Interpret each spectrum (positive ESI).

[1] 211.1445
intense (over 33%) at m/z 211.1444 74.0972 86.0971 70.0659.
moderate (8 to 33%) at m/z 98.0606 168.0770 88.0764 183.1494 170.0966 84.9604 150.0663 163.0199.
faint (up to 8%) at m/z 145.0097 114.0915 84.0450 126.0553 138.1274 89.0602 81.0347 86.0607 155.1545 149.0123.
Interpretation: Ion C11H19N2O2+, likely [M+H]+ of C11H18N2O2; structure open. Eluted at 7.9 min.
Candidates for C11H18N2O2 [M+H]+, with the chance of each: Cyclo(proline-leucine), CC(C)CC1NC(=O)C2CCCN2C1=O: 17%; something else: 83%
Fragment ions: 211.1444: C11H19N2O2+ (precursor); 183.1494: C10H19N2O+ (CO lost); 155.1545: C9H19N2+ (C2O2 lost); 138.1274: C9H16N+ (C2H3NO2 lost); 126.0553: C6H8NO2+ (C5H11N lost); 114.0915: C6H12NO+ (C5H7NO lost); 98.0606: C5H8NO+; 88.0764: C4H10NO+; 86.0971: C5H12N+; 86.0607: C4H8NO+; 84.0450: C4H6NO+; 81.0347: C5H5O+; 74.0972: C4H12N+; 70.0659: C4H8N+

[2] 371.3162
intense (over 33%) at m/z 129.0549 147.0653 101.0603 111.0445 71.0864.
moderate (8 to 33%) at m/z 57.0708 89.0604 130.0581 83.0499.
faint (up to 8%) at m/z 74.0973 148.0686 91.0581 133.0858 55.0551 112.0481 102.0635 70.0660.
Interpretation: Level 2: Di(2-ethylhexyl) adipate | C22H42O4 | [M+H]+ | O=C(CCCCC(=O)OCC(CC)CCCC)OCC(CC)CCCC. Eluted at 7.9 min.
Fragment ions: 147.0653: C6H11O4+; 129.0549: C6H9O3+; 111.0445: C6H7O2+; 101.0603: C5H9O2+; 83.0499: C5H7O+; 71.0864: C5H11+; 57.0708: C4H9+ (*CCCC); 55.0551: C4H7+

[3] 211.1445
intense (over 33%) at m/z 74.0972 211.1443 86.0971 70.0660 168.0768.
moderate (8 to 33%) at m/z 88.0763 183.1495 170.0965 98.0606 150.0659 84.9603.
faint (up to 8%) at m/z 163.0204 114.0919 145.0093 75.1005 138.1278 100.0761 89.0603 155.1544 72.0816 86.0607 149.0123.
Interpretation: Ion C11H19N2O2+, likely [M+H]+ of C11H18N2O2; structure open. Eluted at 8.0 min.
Candidates for C11H18N2O2 [M+H]+, with the chance of each: Cyclo(proline-leucine), CC(C)CC1NC(=O)C2CCCN2C1=O: 17%; something else: 83%
Fragment ions: 211.1443: C11H19N2O2+ (precursor); 183.1495: C10H19N2O+ (CO lost); 138.1278: C9H16N+ (C2H3NO2 lost); 114.0919: C6H12NO+ (C5H7NO lost); 100.0761: C5H10NO+; 98.0606: C5H8NO+; 88.0763: C4H10NO+; 86.0971: C5H12N+; 74.0972: C4H12N+; 70.0660: C4H8N+

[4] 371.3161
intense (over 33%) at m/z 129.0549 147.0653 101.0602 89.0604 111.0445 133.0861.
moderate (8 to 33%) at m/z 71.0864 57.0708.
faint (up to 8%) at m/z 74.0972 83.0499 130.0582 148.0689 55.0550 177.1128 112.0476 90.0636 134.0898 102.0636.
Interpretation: Level 3: C22H42O4 | [M+H]+ | Di(2-ethylhexyl) adipate or isomer | CCCCC(CC)COC(=O)CCCCC(=O)OCC(CC)CCCC. Eluted at 8.0 min.
Fragment ions: 147.0653: C6H11O4+; 129.0549: C6H9O3+; 111.0445: C6H7O2+; 101.0602: C5H9O2+; 83.0499: C5H7O+; 71.0864: C5H11+; 57.0708: C4H9+; 55.0550: C4H7+

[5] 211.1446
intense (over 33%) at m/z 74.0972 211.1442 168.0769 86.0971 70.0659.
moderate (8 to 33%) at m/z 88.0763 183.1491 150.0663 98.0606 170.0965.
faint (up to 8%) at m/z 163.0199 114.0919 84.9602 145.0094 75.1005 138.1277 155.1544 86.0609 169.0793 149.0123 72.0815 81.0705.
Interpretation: Ion C11H19N2O2+, likely [M+H]+ of C11H18N2O2; structure open. Eluted at 8.1 min.
Fragment ions: 211.1442: C11H19N2O2+ (precursor); 183.1491: C10H19N2O+ (CO lost); 155.1544: C9H19N2+ (C2O2 lost); 138.1277: C9H16N+ (C2H3NO2 lost); 114.0919: C6H12NO+ (C5H7NO lost); 98.0606: C5H8NO+; 88.0763: C4H10NO+; 86.0971: C5H12N+; 86.0609: C4H8NO+; 74.0972: C4H12N+; 70.0659: C4H8N+

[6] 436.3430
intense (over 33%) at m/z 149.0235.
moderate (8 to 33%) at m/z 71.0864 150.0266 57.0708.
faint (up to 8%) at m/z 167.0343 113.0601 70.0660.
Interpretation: Ion C26H46NO4+, likely [M+NH4]+ of C26H42O4; structure open. Eluted at 8.1 min.
Fragment ions: 167.0343: C8H7O4+; 149.0235: C8H5O3+; 71.0864: C5H11+; 57.0708: C4H9+

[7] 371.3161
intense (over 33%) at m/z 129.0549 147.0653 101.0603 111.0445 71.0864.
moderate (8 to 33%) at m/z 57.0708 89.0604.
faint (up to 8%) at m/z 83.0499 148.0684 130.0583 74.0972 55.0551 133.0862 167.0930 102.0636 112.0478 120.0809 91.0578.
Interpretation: Level 2: Di(2-ethylhexyl) adipate | C22H42O4 | [M+H]+ | CCCCC(CC)COC(=O)CCCCC(=O)OCC(CC)CCCC. Eluted at 8.1 min.
Fragment ions: 147.0653: C6H11O4+; 129.0549: C6H9O3+; 111.0445: C6H7O2+; 101.0603: C5H9O2+; 83.0499: C5H7O+; 71.0864: C5H11+; 57.0708: C4H9+ (*CCCC); 55.0551: C4H7+

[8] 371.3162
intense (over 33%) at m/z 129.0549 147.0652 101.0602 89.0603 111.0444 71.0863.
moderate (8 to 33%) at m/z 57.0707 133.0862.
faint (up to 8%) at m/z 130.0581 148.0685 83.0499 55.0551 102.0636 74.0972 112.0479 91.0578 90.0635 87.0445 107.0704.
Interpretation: [M+H]+ of C22H42O4. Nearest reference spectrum Di(2-ethylhexyl) adipate, CCCCC(CC)COC(=O)CCCCC(=O)OCC(CC)CCCC; the fit is partial, so an isomer is as likely. Eluted at 8.2 min.
Fragment ions: 147.0652: C6H11O4+; 129.0549: C6H9O3+; 111.0444: C6H7O2+; 101.0602: C5H9O2+; 83.0499: C5H7O+; 71.0863: C5H11+; 57.0707: C4H9+; 55.0551: C4H7+

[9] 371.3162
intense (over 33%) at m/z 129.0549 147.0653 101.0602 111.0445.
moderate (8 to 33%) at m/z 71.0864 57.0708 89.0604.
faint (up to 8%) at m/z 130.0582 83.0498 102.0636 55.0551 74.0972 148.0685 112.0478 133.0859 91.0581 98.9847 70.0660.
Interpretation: Level 2: Di(2-ethylhexyl) adipate | C22H42O4 | [M+H]+ | CCCCC(CC)COC(=O)CCCCC(=O)OCC(CC)CCCC. Eluted at 8.3 min.
Fragment ions: 147.0653: C6H11O4+; 129.0549: C6H9O3+; 111.0445: C6H7O2+; 101.0602: C5H9O2+; 83.0498: C5H7O+; 71.0864: C5H11+; 57.0708: C4H9+ (*CCCC); 55.0551: C4H7+

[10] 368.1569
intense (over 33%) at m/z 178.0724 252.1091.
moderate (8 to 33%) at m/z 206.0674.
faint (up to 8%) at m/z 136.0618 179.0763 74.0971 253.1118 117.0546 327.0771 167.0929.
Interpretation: Ion C15H22N5O6+, likely [M+H]+ of C15H21N5O6; structure open. Eluted at 8.4 min.
Fragment ions: 252.1091: C10H14N5O3+; 117.0546: C5H9O3+; 74.0971: C4H12N+

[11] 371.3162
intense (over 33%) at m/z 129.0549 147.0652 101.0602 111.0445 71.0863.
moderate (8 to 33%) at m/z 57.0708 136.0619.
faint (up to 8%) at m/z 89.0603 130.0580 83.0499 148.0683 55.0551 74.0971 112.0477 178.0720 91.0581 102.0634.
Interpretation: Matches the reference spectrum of Di(2-ethylhexyl) adipate. Formula C22H42O4, ion [M+H]+, structure CCCCC(CC)COC(=O)CCCCC(=O)OCC(CC)CCCC. Eluted at 8.4 min.
Fragment ions: 147.0652: C6H11O4+; 129.0549: C6H9O3+; 111.0445: C6H7O2+; 101.0602: C5H9O2+; 83.0499: C5H7O+; 71.0863: C5H11+; 57.0708: C4H9+ (*CCCC); 55.0551: C4H7+

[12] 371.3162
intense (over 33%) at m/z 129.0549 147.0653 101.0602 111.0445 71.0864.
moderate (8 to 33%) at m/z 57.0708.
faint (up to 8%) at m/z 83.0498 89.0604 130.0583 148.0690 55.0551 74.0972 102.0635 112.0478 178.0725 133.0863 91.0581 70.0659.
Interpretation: Di(2-ethylhexyl) adipate, C22H42O4, [M+H]+, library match (level 2). SMILES CCCCC(CC)COC(=O)CCCCC(=O)OCC(CC)CCCC. Eluted at 8.5 min.
Fragment ions: 147.0653: C6H11O4+; 129.0549: C6H9O3+; 111.0445: C6H7O2+; 101.0602: C5H9O2+; 83.0498: C5H7O+; 71.0864: C5H11+; 57.0708: C4H9+ (*CCCC); 55.0551: C4H7+

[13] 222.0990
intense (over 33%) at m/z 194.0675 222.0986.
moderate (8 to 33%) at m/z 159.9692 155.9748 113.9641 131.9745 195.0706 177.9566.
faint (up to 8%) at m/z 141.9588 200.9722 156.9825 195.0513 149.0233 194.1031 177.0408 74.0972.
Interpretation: Not annotated. Eluted at 8.5 min.

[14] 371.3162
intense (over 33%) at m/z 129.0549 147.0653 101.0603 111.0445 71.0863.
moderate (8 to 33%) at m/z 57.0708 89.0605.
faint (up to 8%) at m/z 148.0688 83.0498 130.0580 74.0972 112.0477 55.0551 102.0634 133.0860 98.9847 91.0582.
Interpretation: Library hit: Di(2-ethylhexyl) adipate; C22H42O4; [M+H]+; CCCCC(CC)COC(=O)CCCCC(=O)OCC(CC)CCCC. Eluted at 8.6 min.
Fragment ions: 147.0653: C6H11O4+; 129.0549: C6H9O3+; 111.0445: C6H7O2+; 101.0603: C5H9O2+; 83.0498: C5H7O+; 71.0863: C5H11+; 57.0708: C4H9+ (*CCCC); 55.0551: C4H7+

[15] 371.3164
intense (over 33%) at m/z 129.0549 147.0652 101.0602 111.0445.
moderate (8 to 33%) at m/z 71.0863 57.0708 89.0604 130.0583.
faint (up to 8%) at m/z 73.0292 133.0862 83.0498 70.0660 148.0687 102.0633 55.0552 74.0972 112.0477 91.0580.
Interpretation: Di(2-ethylhexyl) adipate, C22H42O4, [M+H]+, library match (level 2). SMILES CCCCC(CC)COC(=O)CCCCC(=O)OCC(CC)CCCC. Eluted at 8.7 min.
Fragment ions: 147.0652: C6H11O4+; 129.0549: C6H9O3+; 111.0445: C6H7O2+; 101.0602: C5H9O2+; 83.0498: C5H7O+; 71.0863: C5H11+; 57.0708: C4H9+ (*CCCC); 55.0552: C4H7+

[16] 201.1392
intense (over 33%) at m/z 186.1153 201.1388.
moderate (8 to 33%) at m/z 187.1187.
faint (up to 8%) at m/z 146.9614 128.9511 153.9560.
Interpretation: Ion formula C13H17N2+; adduct and structure open. Eluted at 8.7 min.
Fragment ions: 201.1388: C13H17N2+ (precursor); 186.1153: C12H14N2+•

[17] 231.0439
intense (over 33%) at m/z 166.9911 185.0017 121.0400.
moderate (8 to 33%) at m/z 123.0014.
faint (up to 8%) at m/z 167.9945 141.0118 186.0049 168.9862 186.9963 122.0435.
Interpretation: Ion C8H11N2O4S+, likely [M+H]+ of C8H10N2O4S; structure open. Eluted at 8.8 min.
Fragment ions: 185.0017: C6H5N2O3S+ (C2H6O lost); 141.0118: C5H5N2OS+ (C3H6O3 lost); 123.0014: C5H3N2S+; 121.0400: C6H5N2O+

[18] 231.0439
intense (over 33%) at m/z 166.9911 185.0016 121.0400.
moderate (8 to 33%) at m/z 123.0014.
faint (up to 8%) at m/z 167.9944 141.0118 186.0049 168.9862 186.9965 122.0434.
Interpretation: Ion C8H11N2O4S+, likely [M+H]+ of C8H10N2O4S; structure open. Eluted at 8.8 min.
Fragment ions: 185.0016: C6H5N2O3S+ (C2H6O lost); 141.0118: C5H5N2OS+ (C3H6O3 lost); 123.0014: C5H3N2S+; 121.0400: C6H5N2O+

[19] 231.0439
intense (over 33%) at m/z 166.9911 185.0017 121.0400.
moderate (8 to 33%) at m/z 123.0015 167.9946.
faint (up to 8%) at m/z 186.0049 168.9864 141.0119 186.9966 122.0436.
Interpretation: Ion C8H11N2O4S+, likely [M+H]+ of C8H10N2O4S; structure open. Eluted at 8.8 min.
Fragment ions: 185.0017: C6H5N2O3S+ (C2H6O lost); 141.0119: C5H5N2OS+ (C3H6O3 lost); 123.0015: C5H3N2S+; 121.0400: C6H5N2O+

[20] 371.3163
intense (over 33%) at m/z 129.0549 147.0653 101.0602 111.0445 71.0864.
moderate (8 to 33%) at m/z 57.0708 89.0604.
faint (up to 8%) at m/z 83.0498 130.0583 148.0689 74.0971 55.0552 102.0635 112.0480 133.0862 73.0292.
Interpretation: C22H42O4, seen as [M+H]+. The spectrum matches Di(2-ethylhexyl) adipate, O=C(CCCCC(=O)OCC(CC)CCCC)OCC(CC)CCCC (MSI level 2). Eluted at 8.8 min.
Fragment ions: 147.0653: C6H11O4+; 129.0549: C6H9O3+; 111.0445: C6H7O2+; 101.0602: C5H9O2+; 83.0498: C5H7O+; 71.0864: C5H11+; 57.0708: C4H9+ (*CCCC); 55.0552: C4H7+

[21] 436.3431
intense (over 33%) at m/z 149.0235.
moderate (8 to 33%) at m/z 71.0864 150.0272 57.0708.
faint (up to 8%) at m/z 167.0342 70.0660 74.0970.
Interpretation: Ion C26H46NO4+, likely [M+NH4]+ of C26H42O4; structure open. Eluted at 8.9 min.
Fragment ions: 167.0342: C8H7O4+; 149.0235: C8H5O3+; 71.0864: C5H11+; 57.0708: C4H9+

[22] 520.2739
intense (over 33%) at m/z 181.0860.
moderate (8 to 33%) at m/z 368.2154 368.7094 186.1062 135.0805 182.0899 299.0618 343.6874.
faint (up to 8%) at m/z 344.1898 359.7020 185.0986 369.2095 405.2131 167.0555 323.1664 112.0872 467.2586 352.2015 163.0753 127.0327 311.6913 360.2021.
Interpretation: Unassigned. Eluted at 8.9 min.

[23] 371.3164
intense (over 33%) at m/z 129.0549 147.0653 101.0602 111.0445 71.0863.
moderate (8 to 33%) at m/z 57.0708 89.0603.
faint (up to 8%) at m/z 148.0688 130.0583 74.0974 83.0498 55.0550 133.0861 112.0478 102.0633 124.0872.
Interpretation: [M+H]+ of Di(2-ethylhexyl) adipate (C22H42O4); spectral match. CCCCC(CC)COC(=O)CCCCC(=O)OCC(CC)CCCC. Eluted at 9.0 min.
Fragment ions: 147.0653: C6H11O4+; 129.0549: C6H9O3+; 111.0445: C6H7O2+; 101.0602: C5H9O2+; 83.0498: C5H7O+; 71.0863: C5H11+; 57.0708: C4H9+ (*CCCC); 55.0550: C4H7+

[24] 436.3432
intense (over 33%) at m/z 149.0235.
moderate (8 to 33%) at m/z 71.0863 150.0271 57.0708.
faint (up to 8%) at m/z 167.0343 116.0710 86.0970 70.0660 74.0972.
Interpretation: Ion C26H46NO4+, likely [M+NH4]+ of C26H42O4; structure open. Eluted at 9.0 min.
Fragment ions: 167.0343: C8H7O4+; 149.0235: C8H5O3+; 71.0863: C5H11+; 57.0708: C4H9+

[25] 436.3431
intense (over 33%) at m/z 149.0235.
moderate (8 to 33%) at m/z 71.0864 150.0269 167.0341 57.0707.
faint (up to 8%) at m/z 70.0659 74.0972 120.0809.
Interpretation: Ion C26H46NO4+, likely [M+NH4]+ of C26H42O4; structure open. Likely class: Benzene and substituted derivatives. Eluted at 9.1 min.
Fragment ions: 167.0341: C8H7O4+; 149.0235: C8H5O3+; 71.0864: C5H11+; 57.0707: C4H9+

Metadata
Organism: Theonella swinhoei
Acquired on: Q Exactive
This injection: material: whole sponge; strain: yellow chemotype
Title: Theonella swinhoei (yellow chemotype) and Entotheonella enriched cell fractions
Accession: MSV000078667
